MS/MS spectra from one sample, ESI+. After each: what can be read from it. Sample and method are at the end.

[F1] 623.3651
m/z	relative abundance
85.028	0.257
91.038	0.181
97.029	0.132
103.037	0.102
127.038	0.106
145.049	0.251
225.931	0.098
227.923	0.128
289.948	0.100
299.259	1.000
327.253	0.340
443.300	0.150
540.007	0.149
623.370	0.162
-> Ion formula C30H55O13+; adduct and structure open. Estimated probability 0.97. Observed at 4.4 min.
Possible structures for C30H54O13 [M+H]+ (probability): 18-hydroxyoctadec-9-enoic acid 18-O-sophoroside, O=C(O)CCCCCCCC=CCCCCCCCCOC1OC(CO)C(O)C(O)C1OC1OC(CO)C(O)C(O)C1O 19%; 17-hydroxyoctadec-9-enoic acid 17-O-sophoroside, CC(CCCCCCC=CCCCCCCCC(=O)O)OC1OC(CO)C(O)C(O)C1OC1OC(CO)C(O)C(O)C1O 19%; O=COCCCCCCCC=CCCCCCCCCOC1OC(CO)C(O)C(O)C1OC1OC(CO)C(O)C(O)C1O 5%; not listed 57%
Peak assignments: 623.370 C30H55O13+ (precursor); 443.300 C24H43O7+; 327.253 C19H35O4+; 299.259 C18H35O3+; 145.049 C6H9O4+; 97.029 C5H5O2+; 91.038 C3H7O3+; 85.028 C4H5O2+

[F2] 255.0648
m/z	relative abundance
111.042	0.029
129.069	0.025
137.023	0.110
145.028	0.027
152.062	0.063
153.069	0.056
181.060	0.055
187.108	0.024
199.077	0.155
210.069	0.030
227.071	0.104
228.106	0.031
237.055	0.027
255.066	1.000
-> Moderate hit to Daidzein, O=c1c(-c2ccc(O)cc2)coc2cc(O)ccc12; C15H10O4 as [M+H]+. The formula is firmer than the structure. Belongs to Isoflavonoids. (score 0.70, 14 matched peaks). Observed at 2.9 min.
Peak assignments: 255.066 C15H11O4+ (precursor); 237.055 C15H9O3+; 227.071 C14H11O3+; 199.077 C13H11O2+; 152.062 C12H8+•; 145.028 C9H5O2+; 137.023 C7H5O3+

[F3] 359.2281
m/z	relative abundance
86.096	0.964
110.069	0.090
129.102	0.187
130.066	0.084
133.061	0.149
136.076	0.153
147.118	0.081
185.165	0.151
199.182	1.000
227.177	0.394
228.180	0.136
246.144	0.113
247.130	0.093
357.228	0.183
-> Ion C16H31N4O5+, likely [M+H]+ of C16H30N4O5; structure open. Likely class: Polypeptides. Estimated probability 0.93. Observed at 1.8 min.
Peak assignments: 247.130 C10H19N2O5+; 227.177 C12H23N2O2+; 199.182 C11H23N2O+; 185.165 C10H21N2O+; 136.076 C8H10NO+; 133.061 C4H9N2O3+; 130.066 C9H8N+; 129.102 C6H13N2O+; 86.096 C5H12N+

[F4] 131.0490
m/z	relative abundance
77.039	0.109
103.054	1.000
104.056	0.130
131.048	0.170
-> Ion formula C9H7O+; adduct and structure open. Estimated probability 0.99. Observed at 0.7 min.
Peak assignments: 131.048 C9H7O+ (precursor); 103.054 C8H7+; 77.039 C6H5+

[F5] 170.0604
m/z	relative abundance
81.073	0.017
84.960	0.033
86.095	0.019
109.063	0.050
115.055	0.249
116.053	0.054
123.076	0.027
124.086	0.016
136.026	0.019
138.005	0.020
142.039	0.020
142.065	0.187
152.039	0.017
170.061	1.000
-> Ion C11H8NO+, likely [M+H]+ of C11H7NO; structure open. Estimated probability 0.96. Observed at 1.2 min.
Peak assignments: 170.061 C11H8NO+ (precursor); 142.065 C10H8N+; 115.055 C9H7+

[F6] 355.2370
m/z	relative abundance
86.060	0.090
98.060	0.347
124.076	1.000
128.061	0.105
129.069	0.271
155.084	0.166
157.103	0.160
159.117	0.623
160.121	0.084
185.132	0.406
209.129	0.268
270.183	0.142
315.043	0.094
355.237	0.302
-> Ion formula C22H31N2O2+; adduct and structure open. Estimated probability 0.94. Observed at 3.6 min.
Peak assignments: 355.237 C22H31N2O2+ (precursor); 209.129 C11H17N2O2+; 185.132 C14H17+; 159.117 C12H15+; 124.076 C7H10NO+; 98.060 C5H8NO+; 86.060 C4H8NO+

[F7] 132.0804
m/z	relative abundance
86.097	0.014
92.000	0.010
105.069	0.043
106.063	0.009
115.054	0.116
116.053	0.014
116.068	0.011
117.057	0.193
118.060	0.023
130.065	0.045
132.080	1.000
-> Ion formula C9H10N+; adduct and structure open. Likely class: Indoles and derivatives. Estimated probability 1.00. Observed at 1.4 min.
Peak assignments: 132.080 C9H10N+ (precursor); 117.057 C8H7N+•; 115.054 C9H7+; 105.069 C8H9+

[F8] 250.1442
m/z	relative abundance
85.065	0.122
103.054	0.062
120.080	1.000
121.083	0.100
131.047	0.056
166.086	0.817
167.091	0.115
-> Level 3: C14H19NO3 | [M+H]+ | 2-pentanamido-3-phenylpropanoic acid or isomer | CCCCC(=O)NC(Cc1ccccc1)C(=O)O. Observed at 3.1 min.
Peak assignments: 166.086 C9H12NO2+; 120.080 C8H10N+; 103.054 C8H7+; 85.065 C5H9O+

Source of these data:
Organism: Eggerthella lenta
Acquired on: maXis
Preparation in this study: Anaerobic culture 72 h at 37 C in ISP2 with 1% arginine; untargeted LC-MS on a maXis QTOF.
Method: maXis
Setting: anaerobic, 37 C
Strain: MR1n12
Medium: ISP2 with 1% arginine
Time: 72 h
Data set: UCSF E lenta cultures of 30 isolates
